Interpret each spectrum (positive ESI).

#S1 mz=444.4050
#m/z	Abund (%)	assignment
315.2532	4
203.1280	100	C10H19O4+
185.1174	31	C10H17O3+
149.0962	4
139.1119	31	C9H15O+
121.1013	17	C9H13+
93.0700	3
81.0701	6	C6H9+
Result: Likely formula C26H50O4 ([M+NH4]+, ion C26H54NO4+). Class: Fatty Acyls. RT = 10.4 min.
Candidates for C26H50O4 [M+NH4]+, with the chance of each: Dioctyl sebacate, CCCCCCCCOC(=O)CCCCCCCCC(=O)OCCCCCCCC: 0.27; dioctan-3-yl decanedioate, CCCCCC(CC)OC(=O)CCCCCCCCC(=O)OC(CC)CCCCC: 0.06; 10-O-octan-3-yl 1-O-octyl decanedioate, CCCCCCCCOC(=O)CCCCCCCCC(=O)OC(CC)CCCCC: 0.05; bis (2ethylhexyl) sebacate, CCCCC(CC)COC(=O)CCCCCCCCC(=O)OCC(CC)CCCC: 0.05; dioctan-2-yl decanedioate, CCCCCCC(C)OC(=O)CCCCCCCCC(=O)OC(C)CCCCCC: 0.04; none of these: 0.53

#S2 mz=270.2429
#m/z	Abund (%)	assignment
270.2430	100	precursor
238.2166	6	C15H28NO+ (loss of CH4O)
212.2010	16	C13H26NO+ (loss of C3H6O)
200.0063	1
183.1745	18	C12H23O+ (loss of C4H9NO)
169.1048	1
165.1640	1	C12H21+
123.1170	2	C9H15+
109.1013	9	C8H13+
97.1014	1	C7H13+
95.0856	8	C7H11+
85.1013	3	C6H13+
83.0858	3	C6H11+
81.0701	2	C6H9+
Result: Ion formula C16H32NO2+; adduct and structure open. RT = 10.4 min

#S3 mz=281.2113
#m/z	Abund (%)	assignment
281.2148	48
249.1852	100	C16H25O2+ (loss of CH4O)
231.1747	41	C16H23O+ (loss of CH6O2)
221.1902	29	C15H25O+ (loss of C2H4O2)
189.1640	70	C14H21+ (loss of C3H8O3)
161.0964	38
147.1170	28	C11H15+
147.0805	23	C10H11O+
139.0755	29	C8H11O2+
135.1167	23	C10H15+
133.1014	43	C10H13+
121.1013	38	C9H13+
119.0857	51	C9H11+
109.1013	24	C8H13+
107.0857	44	C8H11+
105.0701	42	C8H9+
97.0650	27	C6H9O+
95.0857	46	C7H11+
93.0700	48	C7H9+
91.0543	21	C7H7+
81.0701	42	C6H9+
79.0545	21	C6H7+
Result: Ion formula C17H29O3+; adduct and structure open. RT = 10.6 min

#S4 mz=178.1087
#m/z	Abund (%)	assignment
178.1085	60	precursor
161.0823	70	C8H9N4+ (loss of NH3)
151.0979	13	C7H11N4+ (loss of HCN)
137.0823	100	C6H9N4+ (loss of C2H3N)
136.0870	21	C7H10N3+ (loss of CH2N2)
124.0867	12	C6H10N3+ (loss of C2H2N2)
122.0713	4	C6H8N3+ (loss of C2H4N2)
120.0556	17	C6H6N3+ (loss of C2H6N2)
110.0713	18	C5H8N3+ (loss of C3H4N2)
96.0557	31	C4H6N3+ (loss of C4H6N2)
95.0604	37	C5H7N2+ (loss of C3H5N3)
Result: Ion formula C8H12N5+; adduct and structure open. RT = 12.7 min

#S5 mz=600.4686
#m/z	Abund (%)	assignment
562.8451	7
313.1975	11
313.1671	13
312.9887	7
273.0797	7
233.1746	11	C12H25O4+
217.1800	8	C12H25O3+
203.9972	6
175.1329	24	C9H19O3+
159.1378	36	C9H19O2+
140.0217	6
132.1020	14
131.1324	6
117.0912	100	C6H13O2+
115.0755	14	C6H11O2+
113.0606	6	C6H9O2+
104.1070	44
101.0962	72	C6H13O+
86.9703	6
83.0857	11	C6H11+
Result: Ion formula C30H66NO10+; adduct and structure open. Class: Organooxygen compounds. RT = 10.3 min

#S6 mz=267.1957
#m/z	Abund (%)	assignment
249.1857	17	C16H25O2+ (loss of H2O)
235.1699	19	C15H23O2+ (loss of CH4O)
217.1595	18	C15H21O+ (loss of CH6O2)
209.1538	33	C13H21O2+ (loss of C3H6O)
207.1747	31	C14H23O+ (loss of C2H4O2)
193.1588	12	C13H21O+ (loss of C3H6O2)
189.1639	37	C14H21+ (loss of C2H6O3)
177.1274	29	C12H17O+ (loss of C4H10O2)
175.1485	34	C13H19+ (loss of C3H8O3)
153.0912	100	C9H13O2+
149.1328	25	C11H17+
147.1170	14	C11H15+
135.1169	37	C10H15+
133.1013	22	C10H13+
121.1011	15	C9H13+
119.0856	20	C9H11+
107.0856	38	C8H11+
105.0701	10	C8H9+
98.9843	47
95.0857	15	C7H11+
93.0700	71	C7H9+
81.0701	31	C6H9+
Result: Ion formula C16H27O3+; adduct and structure open. RT = 10.3 min

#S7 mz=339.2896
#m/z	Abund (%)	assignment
339.2931	14	precursor
321.2787	100	C21H37O2+ (loss of H2O)
313.1510	16
303.2678	17	C21H35O+ (loss of 2 H2O)
191.1793	13	C14H23+
179.1428	16	C12H19O+
163.1480	14	C12H19+
151.1483	44	C11H19+
149.1329	27	C11H17+
139.1119	15	C9H15O+
137.1325	17	C10H17+
137.0963	24	C9H13O+
135.1167	15	C10H15+
123.1169	42	C9H15+
121.1013	25	C9H13+
111.0806	13	C7H11O+
109.1013	81	C8H13+
107.0855	16	C8H11+
97.1013	16	C7H13+
95.0855	47	C7H11+
83.0858	19	C6H11+
81.0701	14	C6H9+
Result: Ion formula C21H39O3+; adduct and structure open. RT = 10.7 min

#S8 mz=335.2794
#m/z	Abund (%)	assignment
317.2115	3
195.1230	21	C8H19O5+
177.1124	6
151.0968	5	C6H15O4+
133.0860	41
107.0704	5	C4H11O3+
89.0599	100
85.1014	22	C6H13+
83.0858	3
Result: Likely formula C18H38O5 ([M+H]+, ion C18H39O5+). Class: Organooxygen compounds. RT = 10.3 min.
Candidates for C18H38O5 [M+H]+, with the chance of each: 2-[2-[2-(2-decoxyethoxy)ethoxy]ethoxy]ethanol, CCCCCCCCCCOCCOCCOCCOCCO: 0.30; 2-[2-[2-[2-(3-methylnonoxy)ethoxy]ethoxy]ethoxy]ethanol, CCCCCCC(C)CCOCCOCCOCCOCCO: 0.07; 2-[2-[2-[2-(8-methylnonoxy)ethoxy]ethoxy]ethoxy]ethanol, CC(C)CCCCCCCOCCOCCOCCOCCO: 0.06; 2-[2-[2-[2-(7-methylnonoxy)ethoxy]ethoxy]ethoxy]ethanol, CCC(C)CCCCCCOCCOCCOCCOCCO: 0.03; none of these: 0.54

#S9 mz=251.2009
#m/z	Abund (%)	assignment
251.2009	6	precursor
219.1747	89	C15H23O+ (loss of CH4O)
201.1639	54	C15H21+ (loss of CH6O2)
193.1588	12	C13H21O+ (loss of C3H6O)
177.1638	7	C13H21+ (loss of C3H6O2)
175.1483	100	C13H19+ (loss of C3H8O2)
163.1119	21	C11H15O+ (loss of C5H12O)
161.1326	14	C12H17+ (loss of C4H10O2)
159.1171	39
145.1013	17
135.1169	8	C10H15+
133.1013	26	C10H13+
121.1013	9	C9H13+
119.0857	22	C9H11+
109.1013	7	C8H13+
107.0856	11	C8H11+
105.0700	23	C8H9+
95.0857	15	C7H11+
93.0700	9	C7H9+
91.0543	7
85.0650	8	C5H9O+
81.0701	7	C6H9+
Result: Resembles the [M+H-H2O]+ spectrum of 5-hydroxyculmorin (CC1(C)C(O)CCC2(C)C3C(O)CC2(C)C(O)C31, m/z 237.1849); the precursor differs by +CH2. 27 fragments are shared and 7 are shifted. That gives C16H27O2+. Probably one more CH2 (methylated form or homolog); the site is not known. The scaffold is a hypothesis. RT = 10.5 min

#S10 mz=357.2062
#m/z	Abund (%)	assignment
357.2043	8	precursor
315.1970	8
297.1856	44	C20H25O2+ (loss of C2H4O2)
241.1230	8	C16H17O2+
215.1432	100	C15H19O+
210.1129	13
175.0753	45	C11H11O2+
167.0701	9	C9H11O3+
149.0963	65	C10H13O+
147.0805	7	C10H11O+
135.1172	8	C10H15+
123.1169	8	C9H15+
121.1013	15	C9H13+
119.0859	22	C9H11+
109.1012	12	C8H13+
107.0854	8	C8H11+
105.0698	8	C8H9+
95.0855	12	C7H11+
95.0493	14	C6H7O+
93.0698	8	C7H9+
91.8919	6
81.0700	11	C6H9+
Result: Ion formula C22H29O4+; adduct and structure open. Class: Prenol lipids. RT = 10.6 min

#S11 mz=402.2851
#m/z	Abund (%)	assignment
311.1853	13
255.1228	17
199.0599	12	C9H11O5+
181.0497	100	C9H9O4+
153.0549	9	C8H9O3+
137.0596	9	C8H9O2+
109.0649	52	C7H9O+
91.8913	4
81.0702	5	C6H9+
79.0548	3
Result: Likely formula C21H36O6 ([M+NH4]+, ion C21H40NO6+). RT = 10.9 min.
Candidates for C21H36O6 [M+NH4]+, with the chance of each: tributyl cyclohexane-1,2,4-tricarboxylate, CCCCOC(=O)C1CCC(C(=O)OCCCC)C(C(=O)OCCCC)C1: 0.22; tributyl cyclohexane-1,2,3-tricarboxylate, CCCCOC(=O)C1CCCC(C(=O)OCCCC)C1C(=O)OCCCC: 0.13; tributyl cyclohexane-1,3,5-tricarboxylate, CCCCOC(=O)C1CC(C(=O)OCCCC)CC(C(=O)OCCCC)C1: 0.11; tris(2-methylpropyl) cyclohexane-1,2,3-tricarboxylate, CC(C)COC(=O)C1CCCC(C(=O)OCC(C)C)C1C(=O)OCC(C)C: 0.09; tris(2-methylpropyl) cyclohexane-1,3,5-tricarboxylate, CC(C)COC(=O)C1CC(C(=O)OCC(C)C)CC(C(=O)OCC(C)C)C1: 0.07; none of these: 0.38

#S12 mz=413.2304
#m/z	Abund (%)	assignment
413.2303	14	precursor
313.1412	39	C12H26O7P+
262.1895	3
257.0791	9	C8H18O7P+
239.0679	4
213.0525	62	C6H14O6P+
183.0053	10	C4H8O6P+
164.9948	3
156.9900	100	C2H6O6P+
138.9793	34	C2H4O5P+
125.0001	11	C2H6O4P+
121.1013	3
119.0861	5	C9H11+
115.0754	3
109.1013	3
107.0857	4	C8H11+
101.0964	18	C6H13O+
98.9842	19	H4O4P+
95.0857	3
95.0494	3
91.8925	3
83.0858	20	C6H11+
Result: Likely formula C18H37O8P ([M+H]+, ion C18H38O8P+). RT = 10.3 min.
Candidates for C18H37O8P [M+H]+, with the chance of each: CCCCOCCOP(=O)(OCCOCCCC)OCC(=O)OCCCC (in silico): 0.17; none of these: 0.83

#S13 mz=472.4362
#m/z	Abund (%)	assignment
329.1617	20
265.1431	9
203.1278	100	C10H19O4+
197.1172	31	C11H17O3+
185.1174	34	C10H17O3+
177.0907	13
165.0912	13	C10H13O2+
149.0961	12	C10H13O+
139.1119	21	C9H15O+
135.0804	23	C9H11O+
131.0701	10	C6H11O3+
121.1012	14	C9H13+
121.0649	19	C8H9O+
109.0648	13	C7H9O+
103.0390	48	C4H7O3+
95.0856	11	C7H11+
93.0699	10	C7H9+
91.8928	9
89.0597	11
87.0442	27	C4H7O2+
85.1013	10	C6H13+
81.0701	9	C6H9+
Result: Likely formula C28H54O4 ([M+NH4]+, ion C28H58NO4+). Class: Fatty Acyls. RT = 10.5 min

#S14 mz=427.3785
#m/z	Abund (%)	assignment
324.3260	3
203.1279	100	C10H19O4+
185.1173	29	C10H17O3+
149.0962	4	C10H13O+
139.1118	41	C9H15O+
121.1013	24	C9H13+
111.1169	4
97.1013	4	C7H13+
97.0649	4
95.0856	3
93.0700	5	C7H9+
81.0701	9	C6H9+
Result: Likely formula C26H50O4 ([M+H]+, ion C26H51O4+). Class: Fatty Acyls. RT = 10.5 min.
Candidates for C26H50O4 [M+H]+, with the chance of each: bis (2ethylhexyl) sebacate, CCCCC(CC)COC(=O)CCCCCCCCC(=O)OCC(CC)CCCC: 0.23; Dioctyl sebacate, CCCCCCCCOC(=O)CCCCCCCCC(=O)OCCCCCCCC: 0.09; 10-O-(2-ethylhexyl) 1-O-octyl decanedioate, CCCCCCCCOC(=O)CCCCCCCCC(=O)OCC(CC)CCCC: 0.05; bis(6-methylheptyl) decanedioate, CC(C)CCCCCOC(=O)CCCCCCCCC(=O)OCCCCCC(C)C: 0.04; none of these: 0.59

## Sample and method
Source given for the study: Ocean Environmental Samples
Instrument: Q Exactive
Method: Q Exactive
Study: 220420 EcoHABMBARI0421 EnvMetabOrbi
Accession: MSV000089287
